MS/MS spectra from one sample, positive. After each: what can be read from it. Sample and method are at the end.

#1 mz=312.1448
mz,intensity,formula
312.145,100,C15H22NO6+ precursor
266.139,59,C14H20NO4+
248.129,19,C14H18NO3+
203.107,19,C13H15O2+
175.112,17,C12H15O+
294.135,15,C15H20NO5+
161.096,14,C11H13O+
220.134,13,C13H18NO2+
193.123,13,C12H17O2+
95.086,12,C7H11+
295.129,11,
202.123,11,C13H16NO+
133.101,10,
294.098,10,
152.071,9,C8H10NO2+
88.040,8,C3H6NO2+
80.050,8,C5H6N+
126.055,7,C6H8NO2+
Annotation: C15H22NO6+; most likely C15H21NO6 as [M+H]+. No structure assigned. (p = 0.98). Retention time: 43 s.
Structure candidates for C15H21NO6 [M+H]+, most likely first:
Domoic acid, CC(=CC=CC(C)C(=O)O)C1CNC(C(=O)O)C1CC(=O)O: 0.11
other: 0.89

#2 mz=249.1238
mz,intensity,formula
127.076,100,C7H11O2+
249.124,23,C13H17N2O3+ precursor
231.113,14,C13H15N2O2+
203.118,1,
231.148,1,
187.123,1,
Annotation: The ion is C13H17N2O3+. (p = 0.99). Retention time: 43 s.

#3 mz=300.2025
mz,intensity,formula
89.060,100,C4H9O2+
133.086,59,
283.176,49,C12H27O7+
177.112,16,
282.126,15,
97.029,10,C5H5O2+
186.104,9,
138.055,8,
264.160,6,
115.039,6,C5H7O3+
282.097,6,
112.112,6,
133.050,6,C5H9O4+
85.029,6,C4H5O2+
127.039,5,C6H7O3+
229.071,5,
232.074,5,
195.123,4,C8H19O5+
Annotation: [M+NH4]+ of C12H26O7: Hexaethylene glycol, OCCOCCOCCOCCOCCOCCO, or an isomer much like it. Likely class: Organooxygen compounds. (p = 0.90). Retention time: 45 s.
Structure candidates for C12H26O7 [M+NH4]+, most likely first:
Hexaethylene glycol, OCCOCCOCCOCCOCCOCCO: 0.45
other: 0.55

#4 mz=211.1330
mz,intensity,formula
133.101,100,
151.112,72,C10H15O+ (piece *C1CCC(=O)C1CC=CCC)
147.117,28,C11H15+
193.122,25,C12H17O2+
155.070,18,C8H11O3+ (piece *CC1C(=O)CCC1CC(=O)O)
105.070,15,C8H9+
109.065,14,C7H9O+
93.070,13,C7H9+
211.134,13,C12H19O3+ precursor
91.054,12,C7H7+
175.112,10,C12H15O+
107.086,9,C8H11+
137.060,8,C8H9O2+
119.086,8,C9H11+
81.070,8,C6H9+
131.086,7,
151.076,7,C9H11O2+
95.049,6,C6H7O+
Annotation: C12H18O3, seen as [M+H]+. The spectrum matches Jasmonic acid, C(C=CCC)C1C(=O)CCC1CC(=O)O (MSI level 2). Class: Lipids and lipid-like molecules > Fatty Acyls. Retention time: 50 s.

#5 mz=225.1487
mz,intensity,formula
133.101,100,
151.112,96,C10H15O+
147.117,81,C11H15+
105.070,25,C8H9+
207.138,22,C13H19O2+
93.070,19,C7H9+
91.054,18,C7H7+
109.065,16,C7H9O+
175.112,16,C12H15O+
225.149,12,C13H21O3+ precursor
128.951,11,
169.086,11,C9H13O3+
165.091,10,C10H13O2+
119.086,10,C9H11+
81.070,10,C6H9+
107.086,10,C8H11+
193.123,10,C12H17O2+
179.107,9,C11H15O2+
Annotation: C13H21O3+; most likely C13H20O3 as [M+H]+. No structure assigned. (p = 0.96). Retention time: 50 s.
Structure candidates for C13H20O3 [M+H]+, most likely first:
Methyl jasmonate, CCC=CCC1C(=O)CCC1CC(=O)OC: 0.22
other: 0.78

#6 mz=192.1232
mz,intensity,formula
160.097,100,C7H14NO3+
118.086,96,C5H12NO2+
192.123,69,C8H18NO4+ precursor
174.149,63,
98.060,45,C5H8NO+
84.045,33,C4H6NO+
88.076,24,C4H10NO+
102.055,23,C4H8NO2+
98.096,22,C6H12N+
113.060,21,C6H9O2+
142.086,19,C7H12NO2+
174.113,18,C8H16NO3+
156.138,17,
100.076,16,C5H10NO+
132.102,13,C6H14NO2+
86.060,13,C4H8NO+
99.044,11,C5H7O2+
85.029,10,C4H5O2+
Annotation: C8H18NO4+; most likely C8H17NO4 as [M+H]+. No structure assigned. Likely class: Organooxygen compounds. (p = 0.90). Retention time: 54 s.

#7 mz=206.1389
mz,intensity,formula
206.139,100,C9H20NO4+ precursor
113.060,92,C6H9O2+
174.113,87,C8H16NO3+
128.071,68,C6H10NO2+
88.076,57,C4H10NO+
98.060,48,C5H8NO+
170.081,48,
111.044,43,C6H7O2+
126.055,41,C6H8NO2+
132.102,38,C6H14NO2+
85.065,34,C5H9O+
97.029,33,C5H5O2+
84.045,32,C4H6NO+
112.076,31,C6H10NO+
188.092,24,
142.086,24,C7H12NO2+
116.071,23,C5H10NO2+
114.055,23,
Annotation: The ion is C9H20NO4+. (p = 1.00). Retention time: 54 s.

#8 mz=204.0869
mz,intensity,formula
126.055,100,C6H8NO2+
84.045,63,C4H6NO+
138.055,53,C7H8NO2+
144.066,21,C6H10NO3+
98.060,8,C5H8NO+
204.087,8,C8H14NO5+ precursor
168.066,8,C8H10NO3+
96.044,6,C5H6NO+
186.076,6,C8H12NO4+
97.028,3,
162.076,3,
85.029,3,
127.039,2,
109.028,2,
114.055,2,
142.050,1,
99.044,1,
134.081,1,
Annotation: The ion is C8H14NO5+. Likely class: Organooxygen compounds. Possibly formed in the source. (p = 1.00). Retention time: 54 s.

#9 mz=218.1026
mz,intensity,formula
138.055,100,C7H8NO2+
126.055,68,C6H8NO2+
84.045,29,C4H6NO+
140.071,26,C7H10NO2+
158.081,22,C7H12NO3+
168.066,21,C8H10NO3+
98.060,21,C5H8NO+
182.081,18,C9H12NO3+
200.092,16,C9H14NO4+
218.102,14,C9H16NO5+ precursor
96.044,12,C5H6NO+
111.044,10,C6H7O2+
141.055,9,C7H9O3+
144.066,7,C6H10NO3+
85.029,7,C4H5O2+
97.029,7,C5H5O2+
108.045,5,C6H6NO+
186.076,5,C8H12NO4+
Annotation: The ion is C9H16NO5+. (p = 1.00). Retention time: 55 s.

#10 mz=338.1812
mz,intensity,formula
160.097,100,C7H14NO3+
174.113,29,C8H16NO3+
98.060,19,C5H8NO+
88.076,17,C4H10NO+
87.044,17,C4H7O2+
118.086,17,C5H12NO2+
306.154,16,C13H24NO7+
85.029,14,C4H5O2+
142.086,14,C7H12NO2+
84.045,13,C4H6NO+
192.123,13,C8H18NO4+
320.171,12,C14H26NO7+
101.060,11,C5H9O2+
302.124,11,
321.108,10,
129.055,9,C6H9O3+
110.060,9,C6H8NO+
83.049,9,C5H7O+
Annotation: The ion is C14H28NO8+. (p = 0.99). Retention time: 55 s.

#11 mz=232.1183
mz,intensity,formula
126.055,100,C6H8NO2+
214.107,80,C10H16NO4+
84.045,80,C4H6NO+
232.115,75,
140.071,68,C7H10NO2+
95.049,64,C6H7O+
98.060,60,C5H8NO+
155.071,47,C8H11O3+
138.055,45,C7H8NO2+
182.081,40,C9H12NO3+
111.044,40,C6H7O2+
128.071,36,C6H10NO2+
125.060,31,C7H9O2+
85.029,31,C4H5O2+
154.087,30,C8H12NO2+
83.049,28,C5H7O+
158.081,26,C7H12NO3+
110.060,24,C6H8NO+
Annotation: The ion is C10H18NO5+. (p = 1.00). Retention time: 59 s.

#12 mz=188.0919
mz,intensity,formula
126.055,100,C6H8NO2+
84.045,98,C4H6NO+
128.071,53,C6H10NO2+
111.044,41,C6H7O2+
85.029,30,C4H5O2+
83.049,21,C5H7O+
170.081,20,C8H12NO3+
188.092,12,C8H14NO4+ precursor
146.081,12,C6H12NO3+
110.060,12,C6H8NO+
86.060,9,C4H8NO+
129.055,8,C6H9O3+
152.071,6,C8H10NO2+
82.065,5,C5H8N+
98.060,5,C5H8NO+
100.076,4,
114.055,3,
140.071,3,
Annotation: The ion is C8H14NO4+. Likely class: Organooxygen compounds. Possibly formed in the source. (p = 1.00). Retention time: 60 s.

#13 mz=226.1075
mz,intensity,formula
226.108,100,C11H16NO4+ precursor
85.029,85,C4H5O2+
127.039,79,C6H7O3+
159.065,77,C7H11O4+
177.076,59,
99.044,52,C5H7O2+
145.050,48,C6H9O4+
103.075,37,C5H11O2+
124.039,34,C6H6NO2+
141.055,32,C7H9O3+
87.044,31,C4H7O2+
97.029,26,C5H5O2+
181.053,25,
150.092,22,C9H12NO+
117.055,19,C5H9O3+
89.060,18,C4H9O2+
109.029,17,C6H5O2+
129.055,17,C6H9O3+
Annotation: Best formula C11H15NO4 as [M+H]+; not identified further. Retention time: 60 s.

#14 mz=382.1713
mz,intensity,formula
138.055,100,C7H8NO2+
126.055,68,C6H8NO2+
204.087,51,C8H14NO5+
186.076,40,C8H12NO4+
168.066,34,C8H10NO3+
144.066,32,C6H10NO3+
170.081,27,C8H12NO3+
111.044,20,C6H7O2+
84.045,18,C4H6NO+
200.092,17,C9H14NO4+
128.071,15,C6H10NO2+
98.060,15,C5H8NO+
365.133,12,
182.082,12,C9H12NO3+
188.092,12,C8H14NO4+
140.070,11,C7H10NO2+
85.029,11,C4H5O2+
83.049,10,C5H7O+
Annotation: C15H28NO10+; most likely C15H27NO10 as [M+H]+. No structure assigned. Likely class: Organooxygen compounds. (p = 0.96). Retention time: 60 s.

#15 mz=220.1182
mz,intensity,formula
128.071,100,C6H10NO2+
170.081,93,C8H12NO3+
126.055,82,C6H8NO2+
111.044,69,C6H7O2+
188.092,53,C8H14NO4+
84.045,52,C4H6NO+
85.029,37,C4H5O2+
83.049,37,C5H7O+
110.060,34,C6H8NO+
152.071,23,C8H10NO2+
146.081,19,C6H12NO3+
202.107,16,C9H16NO4+
142.086,15,C7H12NO2+
129.055,15,C6H9O3+
86.060,13,C4H8NO+
82.065,9,C5H8N+
100.076,8,C5H10NO+
188.128,8,
Annotation: C9H18NO5+; most likely C9H17NO5 as [M+H]+. No structure assigned. Likely class: Organooxygen compounds. (p = 0.99). Retention time: 61 s.

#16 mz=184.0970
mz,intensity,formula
142.086,100,C7H12NO2+
124.076,92,C7H10NO+
125.060,73,C7H9O2+
110.060,54,C6H8NO+
166.123,40,
184.097,31,C9H14NO3+ precursor
123.044,24,C7H7O2+
82.065,23,C5H8N+
152.071,18,C8H10NO2+
166.086,17,C9H12NO2+
97.065,14,C6H9O+
100.076,13,C5H10NO+
124.112,10,
142.050,8,C6H8NO3+
166.062,8,
138.092,8,C8H12NO+
96.081,7,C6H10N+
138.055,6,C7H8NO2+
Annotation: The ion is C9H14NO3+. (p = 0.99). Retention time: 62 s.

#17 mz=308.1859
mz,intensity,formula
308.186,100,C17H26NO4+ precursor
100.112,10,C6H14N+
123.104,5,
277.177,3,
195.078,2,
291.134,2,
126.055,2,C6H8NO2+
231.097,2,
290.178,1,
122.097,1,C8H12N+
138.056,1,C7H8NO2+
276.145,1,
111.044,1,C6H7O2+
83.049,1,C5H7O+
272.113,1,
178.159,1,C12H20N+
84.081,1,C5H10N+
85.029,1,C4H5O2+
Annotation: The ion is C17H26NO4+. (p = 0.99). Retention time: 62 s.

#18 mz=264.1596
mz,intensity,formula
264.160,100,C15H22NO3+ precursor
144.066,18,C6H10NO3+
111.044,8,C6H7O2+
232.118,6,
83.049,6,C5H7O+
104.071,5,C4H10NO2+
85.029,5,C4H5O2+
128.071,5,C6H10NO2+
196.097,5,C10H14NO3+
126.055,4,C6H8NO2+
129.055,4,C6H9O3+
246.113,3,
86.060,3,C4H8NO+
110.060,3,C6H8NO+
84.045,3,C4H6NO+
218.117,2,C13H16NO2+
246.133,2,
214.108,2,
Annotation: The ion is C15H22NO3+. (p = 0.95). Retention time: 63 s.

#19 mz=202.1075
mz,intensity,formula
83.049,100,C5H7O+
128.071,78,C6H10NO2+
110.060,69,C6H8NO+
111.044,64,C6H7O2+
202.107,54,C9H16NO4+ precursor
142.086,51,C7H12NO2+
125.060,48,C7H9O2+
99.044,45,C5H7O2+
152.071,34,C8H10NO2+
170.081,27,C8H12NO3+
86.060,26,C4H8NO+
84.045,25,C4H6NO+
114.055,24,C5H8NO2+
124.076,24,C7H10NO+
143.070,21,C7H11O3+
98.060,20,C5H8NO+
111.055,20,
97.065,20,C6H9O+
Annotation: The ion is C9H16NO4+. (p = 1.00). Retention time: 63 s.

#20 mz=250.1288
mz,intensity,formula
126.055,100,C6H8NO2+
138.055,52,C7H8NO2+
84.045,47,C4H6NO+
100.112,39,C6H14N+
140.071,39,C7H10NO2+
218.102,39,C9H16NO5+
200.092,38,C9H14NO4+
182.082,33,C9H12NO3+
111.044,23,C6H7O2+
158.082,23,C7H12NO3+
168.066,23,C8H10NO3+
98.060,22,C5H8NO+
141.055,21,C7H9O3+
232.118,18,C10H18NO5+
232.097,18,
91.054,15,C7H7+
190.122,14,
128.071,13,C6H10NO2+
Annotation: C10H20NO6+; most likely C10H19NO6 as [M+H]+. No structure assigned. Likely class: Organooxygen compounds. (p = 0.94). Retention time: 64 s.

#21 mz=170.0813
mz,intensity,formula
128.071,100,C6H10NO2+
111.044,57,C6H7O2+
110.060,48,C6H8NO+
83.049,41,C5H7O+
152.071,39,C8H10NO2+
170.082,34,C8H12NO3+ precursor
84.045,34,C4H6NO+
152.107,24,
82.065,19,C5H8N+
124.076,18,C7H10NO+
88.076,11,C4H10NO+
86.060,10,C4H8NO+
100.076,10,C5H10NO+
98.060,9,C5H8NO+
126.055,9,C6H8NO2+
124.112,8,
83.086,7,C6H11+
153.055,6,C8H9O3+
Annotation: The ion is C8H12NO3+. Possibly formed in the source. (p = 1.00). Retention time: 65 s.

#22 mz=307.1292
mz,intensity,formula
307.130,100,C15H19N2O5+ precursor
289.119,18,C15H17N2O4+
88.112,7,C5H14N+
245.128,4,C14H17N2O2+
188.092,3,C8H14NO4+
261.124,3,C14H17N2O3+
170.081,3,C8H12NO3+
289.154,3,
271.108,3,C15H15N2O3+
126.055,2,C6H8NO2+
226.107,2,C11H16NO4+
289.085,2,
83.049,2,C5H7O+
244.119,2,
152.071,2,C8H10NO2+
124.076,2,C7H10NO+
263.139,2,C14H19N2O3+
262.127,2,
Annotation: Best ion formula, uncertain: C15H19N2O5+. (p = 0.72). Retention time: 80 s.

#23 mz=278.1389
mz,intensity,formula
278.140,100,C15H20NO4+ precursor
111.044,5,C6H7O2+
260.128,5,C15H18NO3+
128.071,4,C6H10NO2+
126.055,4,C6H8NO2+
85.029,4,C4H5O2+
118.086,4,C5H12NO2+
83.049,3,C5H7O+
228.123,3,C11H18NO4+
99.044,3,C5H7O2+
246.134,3,
129.055,2,C6H9O3+
84.045,2,C4H6NO+
243.087,2,
110.060,2,C6H8NO+
158.082,2,C7H12NO3+
260.095,2,
138.055,2,C7H8NO2+
Annotation: The ion is C15H20NO4+. (p = 0.99). Retention time: 81 s.

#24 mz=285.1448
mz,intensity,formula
285.145,100,C13H21N2O5+ precursor
197.092,27,C9H13N2O3+
241.082,18,C10H13N2O5+
226.131,14,C11H18N2O3+•
270.121,14,C12H18N2O5+•
245.114,2,
195.113,2,C10H15N2O2+
239.104,2,C11H15N2O4+
105.037,2,
267.134,2,C13H19N2O4+
123.048,1,
138.055,1,C7H8NO2+
267.098,1,
225.125,1,
107.086,1,
179.081,1,C9H11N2O2+
205.122,1,
211.108,1,
Annotation: Palythene, C13H20N2O5, [M+H]+, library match (level 2). SMILES C1C(=NCC(=O)O)C(OC)=C(NC=CC)CC1(O)CO Could also be CCC=NC1=C(OC)C(=NCC(=O)O)CC(O)(CO)C1. Belongs to Carboxylic acids and derivatives. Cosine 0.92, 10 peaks. Retention time: 84 s.

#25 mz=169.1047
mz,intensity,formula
169.105,100,C10H17S+ precursor
101.042,50,C5H9S+
87.026,23,C4H7S+
127.058,15,C7H11S+
93.070,5,C7H9+
137.034,4,
81.070,4,C6H9+
109.065,4,
135.117,4,C10H15+
107.086,4,C8H11+
113.042,4,C6H9S+
115.058,3,C6H11S+
79.055,3,C6H7+
152.071,2,
95.085,2,C7H11+
123.081,2,
124.076,2,
109.101,2,
Annotation: The ion is C10H17S+. (p = 1.00). Retention time: 84 s.

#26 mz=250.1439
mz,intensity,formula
250.144,100,C14H20NO3+ precursor
126.055,20,C6H8NO2+
138.055,13,C7H8NO2+
218.102,9,
140.071,9,C7H10NO2+
232.097,8,
141.055,7,C7H9O3+
128.079,7,
127.075,7,C7H11O2+
232.117,6,
168.066,6,C8H10NO3+
98.060,6,C5H8NO+
84.045,6,C4H6NO+
91.054,6,C7H7+
200.091,5,
182.081,5,C9H12NO3+
124.076,5,C7H10NO+
111.044,5,C6H7O2+
Annotation: The ion is C14H20NO3+. (p = 1.00). Retention time: 85 s.

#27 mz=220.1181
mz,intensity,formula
170.081,100,C8H12NO3+
128.071,80,C6H10NO2+
126.055,71,C6H8NO2+
111.044,44,C6H7O2+
84.045,41,C4H6NO+
188.092,28,C8H14NO4+
110.060,18,C6H8NO+
112.076,16,C6H10NO+
83.049,15,C5H7O+
152.071,12,C8H10NO2+
202.123,9,
82.065,7,C5H8N+
146.081,7,C6H12NO3+
156.102,6,C8H14NO2+
174.128,6,
100.076,5,C5H10NO+
205.158,5,
98.060,5,C5H8NO+
Annotation: C9H18NO5+; most likely C9H17NO5 as [M+H]+. No structure assigned. Likely class: Organooxygen compounds. (p = 0.98). Retention time: 85 s.

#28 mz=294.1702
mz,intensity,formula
294.171,100,C16H24NO4+ precursor
111.044,3,C6H7O2+
184.097,3,C9H14NO3+
249.123,3,
277.118,3,
124.076,2,C7H10NO+
221.118,2,C13H17O3+
276.087,2,
85.028,2,C4H5O2+
98.060,2,C5H8NO+
234.113,2,C13H16NO3+
126.055,2,C6H8NO2+
244.119,2,
134.081,2,C5H12NO3+
84.045,2,C4H6NO+
83.049,2,C5H7O+
162.092,2,C10H12NO+
276.126,2,
Annotation: The ion is C16H24NO4+. (p = 0.93). Retention time: 88 s.

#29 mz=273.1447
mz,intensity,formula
231.134,100,C10H19N2O4+
214.108,34,C10H16NO4+
213.123,29,C10H17N2O3+
88.076,17,C4H10NO+
182.082,14,C9H12NO3+
110.060,12,C6H8NO+
140.070,10,C7H10NO2+
181.098,8,C9H13N2O2+
186.113,7,C9H16NO3+
255.135,6,C12H19N2O4+
164.070,5,C9H10NO2+
228.124,5,C11H18NO4+
196.098,5,C10H14NO3+
256.119,5,C12H18NO5+
142.086,4,C7H12NO2+
154.087,4,
241.118,4,
141.066,4,
Annotation: The ion is C12H21N2O5+. (p = 0.99). Retention time: 95 s.

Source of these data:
Source given for the study: Ocean Environmental Samples
Instrument: Q Exactive
Sample: method: Q Exactive; setting: ocean, CCE P2107 cruise
Title: 220420 CCEP2107JA EnvMetabOrbi
